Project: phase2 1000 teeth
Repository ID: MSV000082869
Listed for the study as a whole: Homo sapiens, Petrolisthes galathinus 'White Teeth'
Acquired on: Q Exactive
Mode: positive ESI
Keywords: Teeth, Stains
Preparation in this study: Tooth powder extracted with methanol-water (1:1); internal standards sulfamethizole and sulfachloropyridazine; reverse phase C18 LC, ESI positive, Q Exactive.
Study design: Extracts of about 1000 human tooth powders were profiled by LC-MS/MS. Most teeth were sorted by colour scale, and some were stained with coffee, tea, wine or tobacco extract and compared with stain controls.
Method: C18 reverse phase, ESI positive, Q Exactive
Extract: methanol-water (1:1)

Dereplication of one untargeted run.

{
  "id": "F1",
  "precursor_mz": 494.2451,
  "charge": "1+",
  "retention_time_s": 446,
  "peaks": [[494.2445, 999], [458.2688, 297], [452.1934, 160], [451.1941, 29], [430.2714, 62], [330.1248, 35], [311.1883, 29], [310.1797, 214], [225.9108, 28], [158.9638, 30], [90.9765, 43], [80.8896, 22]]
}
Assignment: Unknown.

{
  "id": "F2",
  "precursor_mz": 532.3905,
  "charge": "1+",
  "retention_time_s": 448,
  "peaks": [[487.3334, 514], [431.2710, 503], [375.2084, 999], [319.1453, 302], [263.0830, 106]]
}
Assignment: Ion formula C32H55NO3P+; adduct and structure open. Class: Benzene and substituted derivatives. Confidence 0.98.
Annotated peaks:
- 487.3334 C30H48O3P+ (loss of C2H7N)
- 431.2710 C26H40O3P+
- 375.2084 C22H32O3P+
- 319.1453 C18H24O3P+
- 263.0830 C14H16O3P+

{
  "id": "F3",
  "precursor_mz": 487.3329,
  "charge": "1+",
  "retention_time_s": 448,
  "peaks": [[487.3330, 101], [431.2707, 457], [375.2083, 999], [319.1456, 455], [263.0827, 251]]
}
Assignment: C30H48O3P+; most likely C30H47O3P as [M+H]+. No structure assigned. Class: Benzene and substituted derivatives. Confidence 0.98.
Chance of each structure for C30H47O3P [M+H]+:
- CCP(=O)(Oc1ccc(C(C)(C)C)cc1C(C)(C)C)Oc1ccc(C(C)(C)C)cc1C(C)(C)C (in silico) 8%
- bis(2,4-ditert-butyl-6-methylphenyl) hydrogen phosphite, Cc1cc(C(C)(C)C)cc(C(C)(C)C)c1OP(O)Oc1c(C)cc(C(C)(C)C)cc1C(C)(C)C 6%
- bis(2,4-ditert-butylphenyl) ethyl phosphite, CCOP(Oc1ccc(C(C)(C)C)cc1C(C)(C)C)Oc1ccc(C(C)(C)C)cc1C(C)(C)C 4%
- bis(2,6-ditert-butyl-4-methylphenyl) hydrogen phosphite, Cc1cc(C(C)(C)C)c(OP(O)Oc2c(C(C)(C)C)cc(C)cc2C(C)(C)C)c(C(C)(C)C)c1 4%
- other 78%
Annotated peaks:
- 487.3330 C30H48O3P+ precursor
- 431.2707 C26H40O3P+ (loss of C4H8)
- 375.2083 C22H32O3P+
- 319.1456 C18H24O3P+
- 263.0827 C14H16O3P+

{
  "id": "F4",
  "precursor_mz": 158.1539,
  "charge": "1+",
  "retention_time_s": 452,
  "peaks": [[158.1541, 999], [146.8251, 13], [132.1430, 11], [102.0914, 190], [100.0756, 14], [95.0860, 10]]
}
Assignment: C9H20NO+; most likely C9H19NO as [M+H]+. No structure assigned. Confidence 0.92.
Annotated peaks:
- 158.1541 C9H20NO+ precursor
- 102.0914 C5H12NO+ (loss of C4H8)
- 100.0756 C5H10NO+ (loss of C4H10)
- 95.0860 C7H11+ (loss of C2H9NO)

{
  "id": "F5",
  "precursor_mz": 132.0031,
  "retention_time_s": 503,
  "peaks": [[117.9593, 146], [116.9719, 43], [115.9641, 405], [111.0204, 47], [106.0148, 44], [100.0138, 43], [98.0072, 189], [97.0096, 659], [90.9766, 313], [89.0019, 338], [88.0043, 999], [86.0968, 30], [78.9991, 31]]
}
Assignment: Not annotated.

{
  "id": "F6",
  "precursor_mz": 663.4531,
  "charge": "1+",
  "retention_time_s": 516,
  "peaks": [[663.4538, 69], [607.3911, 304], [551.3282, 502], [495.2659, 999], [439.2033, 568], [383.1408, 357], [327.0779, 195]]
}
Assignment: Putatively Tris(2,4-di-tert-butylphenyl)phosphate (C42H63O4P, [M+H]+): c1(C(C)(C)C)cc(C(C)(C)C)ccc1OP(=O)(Oc1ccc(C(C)(C)C)cc1C(C)(C)C)Oc1ccc(C(C)(C)C)cc1C(C)(C)C. Class: Organic acids and derivatives / Organic phosphoric acids and derivatives.
Annotated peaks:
- 663.4538 C42H64O4P+ precursor
- 607.3911 C38H56O4P+ (loss of C4H8)
- 551.3282 C34H48O4P+
- 495.2659 C30H40O4P+
- 439.2033 C26H32O4P+
- 383.1408 C22H24O4P+

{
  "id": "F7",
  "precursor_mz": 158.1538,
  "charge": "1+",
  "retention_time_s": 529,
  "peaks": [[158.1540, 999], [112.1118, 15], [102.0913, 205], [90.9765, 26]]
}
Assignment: C9H20NO+; most likely C9H19NO as [M+H]+. No structure assigned. Confidence 0.92.
Annotated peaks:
- 158.1540 C9H20NO+ precursor
- 112.1118 C7H14N+ (loss of C2H6O)
- 102.0913 C5H12NO+ (loss of C4H8)

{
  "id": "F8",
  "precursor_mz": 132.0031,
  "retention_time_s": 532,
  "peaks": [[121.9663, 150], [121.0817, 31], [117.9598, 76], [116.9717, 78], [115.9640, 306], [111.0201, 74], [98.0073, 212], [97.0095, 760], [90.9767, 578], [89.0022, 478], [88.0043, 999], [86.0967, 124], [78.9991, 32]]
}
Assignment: Not annotated.
